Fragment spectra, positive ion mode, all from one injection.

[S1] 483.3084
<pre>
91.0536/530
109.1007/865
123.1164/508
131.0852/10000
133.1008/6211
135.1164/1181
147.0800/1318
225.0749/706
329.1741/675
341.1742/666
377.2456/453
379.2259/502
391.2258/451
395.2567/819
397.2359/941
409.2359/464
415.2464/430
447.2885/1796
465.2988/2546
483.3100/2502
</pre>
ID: The ion is C30H43O5+. RT = 5.4 min.
Peak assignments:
- m/z 91.0536 C7H7+
- m/z 109.1007 C8H13+
- m/z 123.1164 C9H15+
- m/z 131.0852 C10H11+
- m/z 133.1008 C10H13+
- m/z 135.1164 C10H15+
- m/z 147.0800 C10H11O+
- m/z 225.0749 C11H13O5+
- m/z 329.1741 C20H25O4+ (C10H18O lost)
- m/z 341.1742 C21H25O4+ (C9H18O lost)
- m/z 377.2456 C26H33O2+ (C4H10O3 lost)
- m/z 379.2259 C25H31O3+ (C5H12O2 lost)
- m/z 395.2567 C26H35O3+ (C4H8O2 lost)
- m/z 397.2359 C25H33O4+ (C5H10O lost)
- m/z 409.2359 C26H33O4+ (C4H10O lost)
- m/z 415.2464 C25H35O5+ (C5H8 lost)
- m/z 447.2885 C30H39O3+ (2 H2O lost)
- m/z 465.2988 C30H41O4+ (H2O lost)
- m/z 483.3100 C30H43O5+ (precursor)

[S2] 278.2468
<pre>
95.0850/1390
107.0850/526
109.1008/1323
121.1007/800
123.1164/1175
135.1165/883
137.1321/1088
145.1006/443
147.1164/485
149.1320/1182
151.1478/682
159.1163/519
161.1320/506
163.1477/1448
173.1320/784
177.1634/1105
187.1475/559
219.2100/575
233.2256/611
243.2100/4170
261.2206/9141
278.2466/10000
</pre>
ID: The ion is C18H32NO+. RT = 5.5 min.
Peak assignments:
- m/z 95.0850 C7H11+ (C11H21NO lost)
- m/z 107.0850 C8H11+ (C10H21NO lost)
- m/z 109.1008 C8H13+ (C10H19NO lost)
- m/z 121.1007 C9H13+ (C9H19NO lost)
- m/z 123.1164 C9H15+ (C9H17NO lost)
- m/z 135.1165 C10H15+ (C8H17NO lost)
- m/z 137.1321 C10H17+ (C8H15NO lost)
- m/z 145.1006 C11H13+ (C7H19NO lost)
- m/z 147.1164 C11H15+ (C7H17NO lost)
- m/z 149.1320 C11H17+ (C7H15NO lost)
- m/z 151.1478 C11H19+ (C7H13NO lost)
- m/z 161.1320 C12H17+ (C6H15NO lost)
- m/z 163.1477 C12H19+ (C6H13NO lost)
- m/z 177.1634 C13H21+ (C5H11NO lost)
- m/z 219.2100 C16H27+ (C2H5NO lost)
- m/z 233.2256 C17H29+ (CH3NO lost)
- m/z 243.2100 C18H27+ (H2O + NH3 lost)
- m/z 261.2206 C18H29O+ (NH3 lost)
- m/z 278.2466 C18H32NO+ (precursor)

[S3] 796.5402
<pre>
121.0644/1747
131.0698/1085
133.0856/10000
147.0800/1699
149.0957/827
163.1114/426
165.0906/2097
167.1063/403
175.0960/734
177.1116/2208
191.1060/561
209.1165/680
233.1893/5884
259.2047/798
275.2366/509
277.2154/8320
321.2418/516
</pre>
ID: Likely formula C40H74O14 ([M+NH4]+, ion C40H78NO14+). RT = 5.6 min.
Peak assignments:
- m/z 121.0644 C8H9O+
- m/z 131.0698 C6H11O3+
- m/z 133.0856 C6H13O3+
- m/z 147.0800 C10H11O+
- m/z 149.0957 C10H13O+
- m/z 163.1114 C11H15O+
- m/z 165.0906 C10H13O2+
- m/z 167.1063 C10H15O2+
- m/z 175.0960 C8H15O4+
- m/z 177.1116 C8H17O4+
- m/z 191.1060 C12H15O2+
- m/z 209.1165 C12H17O3+
- m/z 233.1893 C16H25O+
- m/z 259.2047 C18H27O+
- m/z 275.2366 C19H31O+
- m/z 277.2154 C18H29O2+
- m/z 321.2418 C20H33O3+
Chance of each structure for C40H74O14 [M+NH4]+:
- Triton X-100.13, CC(C)(C)CC(C)(C)c1ccc(OCCOCCOCCOCCOCCOCCOCCOCCOCCOCCOCCOCCOCCO)cc1, p=0.46
- CCCCCCCCc1ccc(OCCOCCOCCOCCOCCOCCOCCOCCOCCOCCOCCOCCOCCO)cc1, p=0.13
- none of these, p=0.41

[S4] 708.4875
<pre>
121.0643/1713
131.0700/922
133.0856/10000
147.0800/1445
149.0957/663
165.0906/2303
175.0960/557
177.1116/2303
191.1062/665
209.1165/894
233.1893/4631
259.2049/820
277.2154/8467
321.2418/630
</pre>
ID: Likely formula C36H66O12 ([M+NH4]+, ion C36H70NO12+). RT = 5.8 min.
Peak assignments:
- m/z 121.0643 C8H9O+
- m/z 131.0700 C6H11O3+
- m/z 133.0856 C6H13O3+
- m/z 147.0800 C10H11O+
- m/z 149.0957 C10H13O+
- m/z 165.0906 C10H13O2+
- m/z 175.0960 C8H15O4+
- m/z 177.1116 C8H17O4+
- m/z 191.1062 C12H15O2+
- m/z 209.1165 C12H17O3+
- m/z 233.1893 C16H25O+
- m/z 259.2049 C18H27O+
- m/z 277.2154 C18H29O2+
- m/z 321.2418 C20H33O3+
Chance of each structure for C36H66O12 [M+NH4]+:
- Octoxynol-11, CC(C)(C)CC(C)(C)c1ccc(OCCOCCOCCOCCOCCOCCOCCOCCOCCOCCOCCO)cc1, p=0.44
- CCCCCCCCc1ccc(OCCOCCOCCOCCOCCOCCOCCOCCOCCOCCOCCO)cc1, p=0.20
- none of these, p=0.36

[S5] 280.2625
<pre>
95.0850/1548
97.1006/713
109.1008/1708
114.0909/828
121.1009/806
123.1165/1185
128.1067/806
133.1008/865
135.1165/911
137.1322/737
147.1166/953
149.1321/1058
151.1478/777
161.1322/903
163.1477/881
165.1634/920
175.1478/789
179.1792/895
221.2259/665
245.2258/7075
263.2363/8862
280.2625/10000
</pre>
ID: The ion is C18H34NO+. RT = 5.9 min.
Peak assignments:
- m/z 95.0850 C7H11+ (C11H23NO lost)
- m/z 97.1006 C7H13+ (C11H21NO lost)
- m/z 109.1008 C8H13+ (C10H21NO lost)
- m/z 114.0909 C6H12NO+ (C12H22 lost)
- m/z 121.1009 C9H13+ (C9H21NO lost)
- m/z 123.1165 C9H15+ (C9H19NO lost)
- m/z 128.1067 C7H14NO+ (C11H20 lost)
- m/z 133.1008 C10H13+ (C8H21NO lost)
- m/z 135.1165 C10H15+ (C8H19NO lost)
- m/z 137.1322 C10H17+ (C8H17NO lost)
- m/z 147.1166 C11H15+ (C7H19NO lost)
- m/z 149.1321 C11H17+ (C7H17NO lost)
- m/z 151.1478 C11H19+ (C7H15NO lost)
- m/z 163.1477 C12H19+ (C6H15NO lost)
- m/z 165.1634 C12H21+ (C6H13NO lost)
- m/z 179.1792 C13H23+ (C5H11NO lost)
- m/z 221.2259 C16H29+ (C2H5NO lost)
- m/z 245.2258 C18H29+ (H2O + NH3 lost)
- m/z 263.2363 C18H31O+ (NH3 lost)
- m/z 280.2625 C18H34NO+ (precursor)

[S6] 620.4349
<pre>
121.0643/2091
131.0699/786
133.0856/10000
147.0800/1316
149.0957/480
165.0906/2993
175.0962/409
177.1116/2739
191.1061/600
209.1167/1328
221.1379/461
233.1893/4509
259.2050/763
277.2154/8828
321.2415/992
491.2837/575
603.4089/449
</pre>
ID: Likely formula C32H58O10 ([M+NH4]+, ion C32H62NO10+). Class: Benzene and substituted derivatives. RT = 5.9 min.
Peak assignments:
- m/z 121.0643 C8H9O+
- m/z 131.0699 C6H11O3+
- m/z 133.0856 C6H13O3+
- m/z 147.0800 C10H11O+
- m/z 149.0957 C10H13O+
- m/z 165.0906 C10H13O2+
- m/z 175.0962 C8H15O4+
- m/z 177.1116 C8H17O4+
- m/z 191.1061 C12H15O2+
- m/z 209.1167 C12H17O3+
- m/z 221.1379 C10H21O5+
- m/z 233.1893 C16H25O+
- m/z 259.2050 C18H27O+
- m/z 277.2154 C18H29O2+
- m/z 321.2415 C20H33O3+
- m/z 491.2837 C24H43O10+ (C8H19N lost)
- m/z 603.4089 C32H59O10+ (NH3 lost)
Chance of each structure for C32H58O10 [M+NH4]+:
- Igepal CA, CC(C)(C)CC(C)(C)c1ccc(OCCOCCOCCOCCOCCOCCOCCOCCOCCO)cc1, p=0.44
- CCCCCCCCc1ccc(OCCOCCOCCOCCOCCOCCOCCOCCOCCO)cc1, p=0.14
- none of these, p=0.42

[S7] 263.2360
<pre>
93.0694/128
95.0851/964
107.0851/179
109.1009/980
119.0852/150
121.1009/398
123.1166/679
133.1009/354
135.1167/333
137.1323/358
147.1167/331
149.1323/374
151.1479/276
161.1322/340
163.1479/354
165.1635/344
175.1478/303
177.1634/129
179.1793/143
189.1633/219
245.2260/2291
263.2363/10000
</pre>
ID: The ion is C18H31O+. Class: Fatty Acyls. RT = 5.9 min.
Peak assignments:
- m/z 93.0694 C7H9+ (C11H22O lost)
- m/z 95.0851 C7H11+ (C11H20O lost)
- m/z 107.0851 C8H11+ (C10H20O lost)
- m/z 109.1009 C8H13+ (C10H18O lost)
- m/z 119.0852 C9H11+ (C9H20O lost)
- m/z 121.1009 C9H13+ (C9H18O lost)
- m/z 123.1166 C9H15+ (C9H16O lost)
- m/z 133.1009 C10H13+ (C8H18O lost)
- m/z 135.1167 C10H15+ (C8H16O lost)
- m/z 137.1323 C10H17+ (C8H14O lost)
- m/z 147.1167 C11H15+ (C7H16O lost)
- m/z 149.1323 C11H17+ (C7H14O lost)
- m/z 151.1479 C11H19+ (C7H12O lost)
- m/z 161.1322 C12H17+ (C6H14O lost)
- m/z 163.1479 C12H19+ (C6H12O lost)
- m/z 165.1635 C12H21+ (C6H10O lost)
- m/z 175.1478 C13H19+ (C5H12O lost)
- m/z 177.1634 C13H21+ (C5H10O lost)
- m/z 179.1793 C13H23+ (C5H8O lost)
- m/z 189.1633 C14H21+ (C4H10O lost)
- m/z 245.2260 C18H29+ (H2O lost)
- m/z 263.2363 C18H31O+ (precursor)

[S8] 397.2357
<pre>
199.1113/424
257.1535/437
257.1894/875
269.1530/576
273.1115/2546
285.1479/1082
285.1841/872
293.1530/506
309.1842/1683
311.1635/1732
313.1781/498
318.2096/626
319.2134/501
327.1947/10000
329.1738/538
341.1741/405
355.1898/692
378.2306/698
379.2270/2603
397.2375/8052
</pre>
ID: The ion is C25H33O4+. RT = 6.0 min.
Peak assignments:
- m/z 199.1113 C14H15O+ (C11H18O3 lost)
- m/z 257.1535 C17H21O2+ (C8H12O2 lost)
- m/z 257.1894 C18H25O+ (C7H8O3 lost)
- m/z 269.1530 C18H21O2+ (C7H12O2 lost)
- m/z 273.1115 C16H17O4+ (C9H16 lost)
- m/z 285.1479 C18H21O3+ (C7H12O lost)
- m/z 285.1841 C19H25O2+ (C6H8O2 lost)
- m/z 293.1530 C20H21O2+ (C5H12O2 lost)
- m/z 309.1842 C21H25O2+ (C4H8O2 lost)
- m/z 311.1635 C20H23O3+ (C5H10O lost)
- m/z 313.1781 C20H25O3+ (C5H8O lost)
- m/z 327.1947 C21H27O3+ (C4H6O lost)
- m/z 329.1738 C20H25O4+ (C5H8 lost)
- m/z 341.1741 C21H25O4+ (C4H8 lost)
- m/z 355.1898 C22H27O4+ (C3H6 lost)
- m/z 379.2270 C25H31O3+ (H2O lost)
- m/z 397.2375 C25H33O4+ (precursor)

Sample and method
Source given for the study: soil microbial community
Mass spectrometer: LTQ Orbitrap Velos Pro
Preparation in this study: Soil extracted with MPLEx (chloroform/methanol/water); lipid layer analysed by reversed-phase LC-MS/MS (CSH C18, 34 min gradient) on an LTQ Orbitrap Velos Pro, positive mode, HCD and CID.
Sample metadata: treatment: rewetting with water to 19% gravimetric water; time: 90 min after wet-up; material: arid grassland soil; method: LC-MS/MS positive mode, reversed-phase lipidomics
Title: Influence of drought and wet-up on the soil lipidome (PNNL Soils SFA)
